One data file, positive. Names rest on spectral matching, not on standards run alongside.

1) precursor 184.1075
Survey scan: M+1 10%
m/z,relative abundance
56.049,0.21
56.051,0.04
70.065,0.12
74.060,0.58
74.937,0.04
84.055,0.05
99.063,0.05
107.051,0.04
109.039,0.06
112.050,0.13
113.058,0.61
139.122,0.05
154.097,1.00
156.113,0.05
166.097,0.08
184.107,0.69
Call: Composition C8H14N3O2+; not identified further. Estimated probability 0.97. Observed at 239 s. Collision energy 35.
Fragment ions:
184.107 precursor
166.097 C8H12N3O+ loss of H2O
156.113 C7H14N3O+ loss of CO
154.097 C7H12N3O+ loss of CH2O
112.050 C4H6N3O+ loss of C4H8O
109.039 C5H5N2O+ loss of C3H9NO
84.055 C3H6N3+
74.060 C3H8NO+
70.065 C4H8N+
56.049 C3H6N+

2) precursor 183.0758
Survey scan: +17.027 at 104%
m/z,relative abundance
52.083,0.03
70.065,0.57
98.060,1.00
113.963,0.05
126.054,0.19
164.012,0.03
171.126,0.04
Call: Composition C8H11N2O3+; not identified further. Estimated probability 0.98. Observed at 239 s. Collision energy 35.
Fragment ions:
126.054 C6H8NO2+ loss of C2H3NO
98.060 C5H8NO+ loss of C3H3NO2
70.065 C4H8N+

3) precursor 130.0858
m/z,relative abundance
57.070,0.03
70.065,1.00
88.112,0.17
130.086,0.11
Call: C6H12NO2+; most likely C6H11NO2 as [M+H]+. No structure assigned. Estimated probability 0.99. Observed at 239 s. Collision energy 35.
Ranked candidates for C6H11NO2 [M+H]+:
Methyl D-prolinate, COC(=O)C1CCCN1, p=0.34
O=C(O)CC1CCCN1, p=0.12
other, p=0.54
Fragment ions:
130.086 precursor
70.065 C4H8N+ loss of C2H4O2

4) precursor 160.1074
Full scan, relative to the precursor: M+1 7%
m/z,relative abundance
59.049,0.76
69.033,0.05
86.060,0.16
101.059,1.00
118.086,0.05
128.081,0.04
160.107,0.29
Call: C6H14N3O2+; most likely C6H13N3O2 as [M+H]+. No structure assigned. Likely class: Carboxylic acids and derivatives. Estimated probability 1.00. Observed at 239 s. Collision energy 35.
Ranked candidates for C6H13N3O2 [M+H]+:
Guanidinobutyric acid methyl ester, COC(=O)CCCNC(=N)N, p=0.49
other, p=0.51
Fragment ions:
160.107 precursor
118.086 C5H12NO2+ loss of CH2N2
101.059 C5H9O2+ loss of CH5N3
86.060 C4H8NO+ loss of C2H6N2O
69.033 C4H5O+ loss of C2H9N3O
59.049 C3H7O+

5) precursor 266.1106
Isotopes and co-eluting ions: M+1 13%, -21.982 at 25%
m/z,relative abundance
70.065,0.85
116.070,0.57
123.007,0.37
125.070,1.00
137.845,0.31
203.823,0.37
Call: Composition C10H17N3NaO4+; not identified further. Likely class: Carboxylic acids and derivatives. This ion alone may not settle the call. Estimated probability 0.94. Observed at 240 s. Collision energy 35.
Fragment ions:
125.070 C6H9N2O+
116.070 C5H10NO2+
70.065 C4H8N+

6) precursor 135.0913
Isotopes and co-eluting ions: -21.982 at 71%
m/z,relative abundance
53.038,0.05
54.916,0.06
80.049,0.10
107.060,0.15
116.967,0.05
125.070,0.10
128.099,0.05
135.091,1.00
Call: Composition C8H11N2+; not identified further. Estimated probability 1.00. Observed at 240 s. Collision energy 35.
Fragment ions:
135.091 precursor
107.060 C6H7N2+ loss of C2H4
80.049 C5H6N+ loss of C3H5N
53.038 C4H5+ loss of C4H6N2

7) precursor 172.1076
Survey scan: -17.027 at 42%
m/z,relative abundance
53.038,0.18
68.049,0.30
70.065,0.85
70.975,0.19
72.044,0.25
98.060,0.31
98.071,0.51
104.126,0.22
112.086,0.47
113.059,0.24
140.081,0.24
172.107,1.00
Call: C7H14N3O2+; most likely C7H13N3O2 as [M+H]+. No structure assigned. Estimated probability 0.92. Observed at 241 s. Collision energy 35.
Ranked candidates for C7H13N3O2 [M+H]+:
COC(=O)CC1CCN=C(N)N1 (in silico), p=0.11
other, p=0.89
Fragment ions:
172.107 precursor
140.081 C6H10N3O+ loss of CH4O
113.059 C6H9O2+ loss of CH5N3
112.086 C5H10N3+ loss of C2H4O2
98.071 C4H8N3+ loss of C3H6O2
98.060 C5H8NO+ loss of C2H6N2O
72.044 C3H6NO+
70.065 C4H8N+
68.049 C4H6N+
53.038 C4H5+

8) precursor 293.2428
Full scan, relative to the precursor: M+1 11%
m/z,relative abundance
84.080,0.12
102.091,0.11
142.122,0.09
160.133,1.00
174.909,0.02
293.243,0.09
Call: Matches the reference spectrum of Edetol. Formula C14H32N2O4, ion [M+H]+, structure CC(O)CN(CCN(CC(C)O)CC(C)O)CC(C)O. Observed at 241 s. Collision energy 35.
Fragment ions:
293.243 precursor
160.133 C8H18NO2+ from *CCN(CC(C)O)CC(C)O
142.122 C8H16NO+
102.091 C5H12NO+
84.080 C5H10N+

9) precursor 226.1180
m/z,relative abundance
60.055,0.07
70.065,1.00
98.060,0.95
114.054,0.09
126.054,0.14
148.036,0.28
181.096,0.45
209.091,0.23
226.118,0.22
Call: C10H16N3O3+; most likely C10H15N3O3 as [M+H]+. No structure assigned. Likely class: Carboxylic acids and derivatives. Estimated probability 0.72. Observed at 242 s. Collision energy 35.
Fragment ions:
226.118 precursor
209.091 C10H13N2O3+ loss of NH3
181.096 C9H13N2O2+ loss of CH3NO
126.054 C6H8NO2+
114.054 C5H8NO2+
98.060 C5H8NO+
70.065 C4H8N+

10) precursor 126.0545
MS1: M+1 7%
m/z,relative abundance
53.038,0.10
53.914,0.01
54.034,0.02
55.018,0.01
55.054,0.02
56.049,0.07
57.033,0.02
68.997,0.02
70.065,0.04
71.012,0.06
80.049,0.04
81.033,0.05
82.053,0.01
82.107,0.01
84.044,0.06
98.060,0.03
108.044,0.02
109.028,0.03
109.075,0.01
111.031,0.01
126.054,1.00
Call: Composition C6H8NO2+; not identified further. Estimated probability 1.00. Observed at 242 s. Collision energy 35.
Fragment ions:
126.054 precursor
111.031 C5H5NO2+•
109.028 C6H5O2+ loss of NH3
108.044 C6H6NO+ loss of H2O
98.060 C5H8NO+ loss of CO
84.044 C4H6NO+ loss of C2H2O
81.033 C5H5O+ loss of CH3NO
80.049 C5H6N+ loss of CH2O2
71.012 C3H3O2+ loss of C3H5N
70.065 C4H8N+ loss of C2O2
68.997 C3HO2+ loss of C3H7N
57.033 C3H5O+ loss of C3H3NO
56.049 C3H6N+ loss of C3H2O2
55.054 C4H7+ loss of C2HNO2
55.018 C3H3O+ loss of C3H5NO
54.034 C3H4N+ loss of C3H4O2
53.038 C4H5+ loss of C2H3NO2

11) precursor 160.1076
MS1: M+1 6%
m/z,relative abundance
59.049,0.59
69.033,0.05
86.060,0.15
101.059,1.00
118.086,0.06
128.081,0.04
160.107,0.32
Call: C6H14N3O2+; most likely C6H13N3O2 as [M+H]+. No structure assigned. Estimated probability 1.00. Observed at 243 s. Collision energy 35.
Ranked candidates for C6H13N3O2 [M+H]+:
Guanidinobutyric acid methyl ester, COC(=O)CCCNC(=N)N, p=0.49
other, p=0.51
Fragment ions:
160.107 precursor
118.086 C5H12NO2+ loss of CH2N2
101.059 C5H9O2+ loss of CH5N3
86.060 C4H8NO+ loss of C2H6N2O
69.033 C4H5O+ loss of C2H9N3O
59.049 C3H7O+

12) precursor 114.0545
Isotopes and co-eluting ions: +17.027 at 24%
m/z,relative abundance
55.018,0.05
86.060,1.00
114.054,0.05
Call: Composition C5H8NO2+; not identified further. Estimated probability 1.00. Observed at 244 s. Collision energy 35.
Ranked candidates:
5-aminolevulinic acid, NCC(=O)CCC(=O)O as [M+H-H2O]+, p=0.22
N=C1CCCC(=O)O1 as [M+H]+ (in silico), p=0.08
Glutarimide, O=C1CCCC(=O)N1 as [M+H]+, p=0.07
other, p=0.63
Fragment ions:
114.054 precursor
86.060 C4H8NO+ loss of CO
55.018 C3H3O+ loss of C2H5NO

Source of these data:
Species: Homo sapiens
Instrument: Obitrap ID-X Tribrid
Clinical group: deceased body donor
Material: tibial bone
Time: 834 days post-mortem
Method: HILIC, positive ESI, metabolomics
Decomposition stage: Skeletonised
Dataset: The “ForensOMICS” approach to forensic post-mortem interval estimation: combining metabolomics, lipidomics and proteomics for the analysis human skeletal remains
